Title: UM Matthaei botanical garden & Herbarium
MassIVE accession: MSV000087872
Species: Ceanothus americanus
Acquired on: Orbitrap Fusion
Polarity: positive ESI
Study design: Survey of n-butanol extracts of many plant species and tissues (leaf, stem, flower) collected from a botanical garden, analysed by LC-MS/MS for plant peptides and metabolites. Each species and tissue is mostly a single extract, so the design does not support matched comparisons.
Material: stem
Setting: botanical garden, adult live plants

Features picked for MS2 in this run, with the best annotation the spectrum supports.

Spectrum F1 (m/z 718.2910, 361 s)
81.0338 4 C5H5O+
81.0703 100 C6H9+
85.0288 8 C4H5O2+
95.0858 9 C7H11+
97.0292 6 C5H5O2+
105.0185 7 C3H5O4+
108.0963 3
109.0286 20 C6H5O2+
127.0389 35 C6H7O3+
137.1322 40 C10H17+
145.0492 11 C6H9O4+
147.0289 5 C5H7O5+
155.8414 3
162.8592 3
169.0488 3
182.1201 3
209.1991 3
213.0395 8 C9H9O6+
231.0497 15 C9H11O7+
249.0616 3
263.0552 3
273.0603 3
285.0591 3
339.0717 4 C15H15O9+
357.0803 16 C15H17O10+
375.0916 19 C15H19O11+
610.0920 3
638.2879 3
-> Formula only (level 4): C32H44O17, [M+NH4]+.

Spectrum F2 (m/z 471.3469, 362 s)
79.0547 10 C6H7+
81.0704 100 C6H9+
84.0812 14
95.0858 12 C7H11+
107.0860 18 C8H11+
109.1013 15 C8H13+
119.0854 6 C9H11+
121.1012 20 C9H13+
123.1170 10 C9H15+
133.1008 14 C10H13+
135.1165 18 C10H15+
145.1010 7 C11H13+
159.1172 8 C12H15+
161.1320 8 C12H17+
163.1477 11 C12H19+
173.1319 6 C13H17+
177.1276 7 C12H17O+
189.1633 11 C14H21+
191.1792 7 C14H23+
203.1797 9 C15H23+
223.1438 8
331.2628 12 C22H35O2+
337.2512 12 C24H33O+
355.2628 16 C24H35O2+
373.2726 48 C24H37O3+
411.3254 10 C28H43O2+
453.3345 12 C30H45O3+
471.3462 70 precursor
-> Precursor ion composition C30H47O4+; no structure assigned.

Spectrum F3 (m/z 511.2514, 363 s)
64.0019 1
241.8114 1
245.0620 6
263.1986 2 C15H28NaO2+
271.0412 2
284.9203 1
284.9492 1
289.0524 57 C9H14NaO9+
334.1366 1
467.2591 7
493.2389 21 C24H38NaO9+
511.2502 100 precursor
-> C24H40NaO10+; most likely C24H40O10 as [M+Na]+. No structure assigned. Estimated probability 0.98.

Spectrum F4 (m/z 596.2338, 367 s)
73.0289 2
89.0600 51 C4H9O2+
107.0704 1
133.0858 6 C6H13O3+
147.8701 1
149.0231 100 C8H5O3+
177.1118 2
193.0493 19 C10H9O4+
237.0752 16 C12H13O5+
259.1591 1
281.0705 1
281.1013 22 C14H17O6+
325.1274 3
473.1431 34
-> C28H38NO13+; most likely C28H34O13 as [M+NH4]+. No structure assigned. Estimated probability 0.99.
Possible structures for C28H34O13 [M+NH4]+ (probability): O=C(OCCOCCO)c1ccccc1C(=O)OCCOCCOC(=O)c1ccccc1C(=O)OCCOCCO, p=27%; none of these, p=73%

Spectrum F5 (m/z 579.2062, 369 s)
73.0289 4 C3H5O2+
84.0812 1
89.0601 61 C4H9O2+
127.0383 2
133.0859 9 C6H13O3+
149.0231 100 C8H5O3+
177.1122 2
193.0494 28 C10H9O4+
237.0751 15 C12H13O5+
244.0817 2
255.1170 2
281.1016 25 C14H17O6+
374.7180 2
395.6543 2
455.8577 2
473.1430 21 C24H25O10+
-> C28H35O13+; most likely C28H34O13 as [M+H]+. No structure assigned. Estimated probability 0.97.
Possible structures for C28H34O13 [M+H]+ (probability): O=C(OCCOCCO)c1ccccc1C(=O)OCCOCCOC(=O)c1ccccc1C(=O)OCCOCCO, p=25%; none of these, p=75%

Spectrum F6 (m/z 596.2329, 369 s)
87.0570 3
89.0601 57 C4H9O2+
124.8341 4
133.0859 7 C6H13O3+
149.0232 100 C8H5O3+
193.0497 21 C10H9O4+
237.0757 25 C12H13O5+
266.9218 3
274.1541 4
281.1004 26
325.1280 4
441.8245 4
451.8520 5
473.1430 40
493.0217 3
-> C28H38NO13+; most likely C28H34O13 as [M+NH4]+. No structure assigned. Estimated probability 0.99.
Possible structures for C28H34O13 [M+NH4]+ (probability): O=C(OCCOCCO)c1ccccc1C(=O)OCCOCCOC(=O)c1ccccc1C(=O)OCCOCCO, p=27%; none of these, p=73%

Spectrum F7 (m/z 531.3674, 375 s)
81.0703 14 C6H9+
95.0856 14 C7H11+
107.0857 10 C8H11+
109.1011 20 C8H13+
119.0855 9 C9H11+
121.1010 26 C9H13+
123.1167 8 C9H15+
133.1013 11 C10H13+
135.1165 19 C10H15+
149.1326 11 C11H17+
161.1316 7
163.1472 10
173.1321 8 C13H17+
191.1790 7 C14H23+
201.1622 7
217.1953 7 C16H25+
219.1373 9 C14H19O2+
313.2524 12 C22H33O+
315.2302 11
337.2515 11 C24H33O+
355.2640 30 C24H35O2+
357.2422 9 C23H33O3+
373.2738 51 C24H37O3+
391.2831 71 C24H39O4+
419.2802 9 C25H39O5+
453.3356 58 C30H45O3+
471.3459 100 C30H47O4+
513.3575 9 C32H49O5+
-> Composition C32H51O6+; not identified further. Estimated probability 0.98.

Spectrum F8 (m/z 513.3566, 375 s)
79.9241 3
95.0856 8 C7H11+
100.8670 3
107.0856 6 C8H11+
109.1014 6 C8H13+
119.0854 5 C9H11+
121.1010 19 C9H13+
133.1007 3
135.1168 6 C10H15+
145.1013 3
147.1159 3
161.1302 4
189.1636 4
194.0947 3
365.2471 4 C25H33O2+
383.2575 9 C25H35O3+
401.2672 9 C25H37O4+
419.2787 32 C25H39O5+
435.3245 6 C30H43O2+
453.3350 53 C30H45O3+
471.3460 100 C30H47O4+
495.3447 11
513.3578 57 precursor
-> Best ion formula, uncertain: C32H49O5+. Estimated probability 0.82.

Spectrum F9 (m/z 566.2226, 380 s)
54.0507 2
89.0601 34 C4H9O2+
118.9092 2
147.1007 2
149.0230 57 C8H5O3+
189.0541 6 C11H9O3+
193.0499 7 C10H9O4+
207.0647 13 C11H11O4+
237.0752 5 C12H13O5+
251.0910 4
295.1170 100 C15H19O6+
335.6508 5
335.6890 4
443.1313 7
453.3601 2
-> C27H36NO12+; most likely C27H32O12 as [M+NH4]+. No structure assigned. Likely class: Carboxylic acids and derivatives. Estimated probability 0.97.

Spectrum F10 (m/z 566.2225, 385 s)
53.0748 2
54.9043 3
59.0497 5 C3H7O+
68.8927 3
82.9094 3
89.0601 37 C4H9O2+
149.0231 100 C8H5O3+
189.0539 7 C11H9O3+
193.0494 17 C10H9O4+
207.0648 38 C11H11O4+
237.0749 10 C12H13O5+
251.0908 7 C13H15O5+
281.1012 8 C14H17O6+
295.1173 38 C15H19O6+
335.6682 9
335.7237 3
350.6520 3
443.1332 6
473.1410 9
498.2361 4
531.1835 4
544.8873 4
-> C27H36NO12+; most likely C27H32O12 as [M+NH4]+. No structure assigned. Estimated probability 0.97.

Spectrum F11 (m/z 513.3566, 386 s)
81.0703 3
95.0858 5 C7H11+
107.0857 4
109.1013 4
119.0855 5 C9H11+
121.1010 12 C9H13+
123.1167 2
133.1011 2
135.1167 4 C10H15+
139.1113 2
145.1007 2
149.1320 2
159.1165 2
165.0909 2
173.1321 2
189.1636 2
191.1792 2
243.1375 2
245.1528 2
365.2460 2
383.2573 9 C25H35O3+
401.2668 9
419.2785 27 C25H39O5+
435.3268 2
453.3356 47 C30H45O3+
471.3461 100 C30H47O4+
495.3460 11 C32H47O4+
513.3575 46 precursor
-> Best ion formula, uncertain: C32H49O5+. Estimated probability 0.82.

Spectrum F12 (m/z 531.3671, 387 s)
89.0602 27
95.0859 18 C7H11+
107.0857 22 C8H11+
109.1014 16 C8H13+
119.0856 14 C9H11+
121.1013 31 C9H13+
133.1010 10 C10H13+
135.1167 28 C10H15+
147.1165 12 C11H15+
149.0226 40 C8H5O3+
149.1319 17 C11H17+
161.0596 9 C10H9O2+
163.1479 13 C12H19+
189.0537 15
189.1640 14 C14H21+
193.0495 30 C10H9O4+
217.1946 13 C16H25+
281.1011 10 C14H17O6+
313.2524 11 C22H33O+
315.2332 9 C21H31O2+
355.2609 37
357.2397 18
373.2743 62 C24H37O3+
391.2838 100 C24H39O4+
419.2781 17 C25H39O5+
453.3333 64
471.3448 96
513.3560 16 C32H49O5+
-> Composition C32H51O6+; not identified further. Estimated probability 0.98.

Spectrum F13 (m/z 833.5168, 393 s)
69.0706 7 C5H9+
81.0703 11 C6H9+
82.9067 4
83.0859 6 C6H11+
85.1016 6 C6H13+
93.0702 6 C7H9+
95.0857 11 C7H11+
107.0854 7 C8H11+
109.1012 7 C8H13+
121.1011 6 C9H13+
166.7931 4
183.8876 5
239.2370 9 C16H31O+
261.2213 7 C18H29O+
313.2708 7
334.9227 6
335.6895 7
335.7105 5
503.9925 5
573.4868 100 C37H65O4+
793.1939 5
-> C43H78O13P+; most likely C43H77O13P as [M+H]+. No structure assigned. Likely class: Glycerophospholipids. Estimated probability 0.94.

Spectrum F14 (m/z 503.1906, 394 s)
79.9247 2
85.0287 4 C4H5O2+
137.0595 100 C8H9O2+
161.0597 23 C10H9O2+
175.0753 34 C11H11O2+
187.0751 12 C12H11O2+
199.0749 9 C13H11O2+
224.7883 2
231.0799 3
247.0734 3
251.1063 18 C17H15O2+
279.1015 22 C18H15O3+
291.1005 14 C19H15O3+
292.1078 4
295.1303 3
299.0608 5
311.1275 45 C19H19O4+
323.1280 22 C20H19O4+
335.6663 9
335.7256 3
341.1393 4
420.4737 3
-> Composition C26H31O10+; not identified further. Estimated probability 1.00.

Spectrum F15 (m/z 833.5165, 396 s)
58.9391 3
71.0862 8 C5H11+
81.0703 9 C6H9+
82.9175 4
83.0860 6 C6H11+
85.1016 5 C6H13+
93.0702 5 C7H9+
95.0860 8 C7H11+
107.0853 4 C8H11+
121.1013 7 C9H13+
123.1172 4 C9H15+
147.1160 5 C11H15+
173.1314 4
239.2366 6 C16H31O+
256.9933 4
298.8023 5
313.2733 11 C19H37O3+
335.6614 4
573.4868 100 C37H65O4+
622.3640 5
746.2888 6
811.5459 5
-> C43H78O13P+; most likely C43H77O13P as [M+H]+. No structure assigned. Likely class: Glycerophospholipids. Estimated probability 0.93.

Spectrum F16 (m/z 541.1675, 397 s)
57.9872 3
76.9683 3
89.0599 4 C4H9O2+
149.0234 15 C8H5O3+
189.0549 3 C11H9O3+
207.0652 17 C11H11O4+
216.0710 3
265.1067 50 C14H17O5+
277.0685 5 C12H14NaO6+
295.1168 13
335.6792 10
541.1673 100 precursor
-> C26H30NaO11+; most likely C26H30O11 as [M+Na]+. No structure assigned. Estimated probability 0.93.

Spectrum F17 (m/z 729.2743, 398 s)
55.9944 4
103.9128 5
153.0543 60 C8H9O3+
167.0699 24 C9H11O3+
170.8945 5
175.0749 10 C11H11O2+
187.0749 6 C12H11O2+
191.0699 6 C11H11O3+
229.0857 8 C14H13O3+
284.8790 5
307.0956 42 C19H15O4+
309.1121 7 C19H17O4+
319.0952 9 C20H15O4+
321.1107 8
339.1223 100 C20H19O5+
341.1381 14 C20H21O5+
351.1217 33 C21H19O5+
372.2409 5
498.3948 6
556.0361 6
668.5624 6
682.7874 6
-> Composition C37H45O15+; not identified further. Estimated probability 0.92.

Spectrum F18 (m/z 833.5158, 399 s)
67.0548 3
71.0860 9 C5H11+
81.0702 8 C6H9+
83.0859 4 C6H11+
85.1014 4 C6H13+
93.0703 4 C7H9+
95.0859 11 C7H11+
104.0335 3
109.1013 8 C8H13+
122.1361 3
135.1169 10 C10H15+
177.7883 4
193.1624 3
239.2372 6 C16H31O+
261.2202 4 C18H29O+
313.2726 7 C19H37O3+
386.8951 4
573.4875 100 C37H65O4+
656.3385 5
-> C43H78O13P+; most likely C43H77O13P as [M+H]+. No structure assigned. Estimated probability 0.94.

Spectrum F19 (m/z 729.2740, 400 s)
58.9777 6
61.9065 5
153.0542 70 C8H9O3+
167.0700 17 C9H11O3+
187.0756 11 C12H11O2+
216.0773 10
303.3285 7
307.0955 42 C19H15O4+
319.0970 9 C20H15O4+
339.1221 100 C20H19O5+
341.1375 9 C20H21O5+
351.1220 24 C21H19O5+
353.0238 6
-> Composition C37H45O15+; not identified further. Estimated probability 0.92.

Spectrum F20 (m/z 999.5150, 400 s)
71.0498 15 C4H7O+
83.0497 17 C5H7O+
85.0288 65 C4H5O2+
97.0287 35 C5H5O2+
105.0184 19 C3H5O4+
109.1013 20 C8H13+
111.0442 34 C6H7O2+
115.0390 12 C5H7O3+
123.1168 48 C9H15+
127.0388 43 C6H7O3+
129.0547 37 C6H9O3+
135.1162 22 C10H15+
145.0495 21 C6H9O4+
147.0649 15 C6H11O4+
163.1477 10 C12H19+
187.1482 10 C14H19+
191.1790 11 C14H23+
225.0752 15 C11H13O5+
231.0498 15 C9H11O7+
243.0863 13 C11H15O6+
247.1692 15 C16H23O2+
279.1071 15 C11H19O8+
391.2843 15 C24H39O4+
409.3479 10 C29H45O+
437.3395 29
455.3512 100 C30H47O3+
547.3783 21
565.3857 19
-> C50H79O20+; most likely C50H78O20 as [M+H]+. No structure assigned. Estimated probability 0.93.
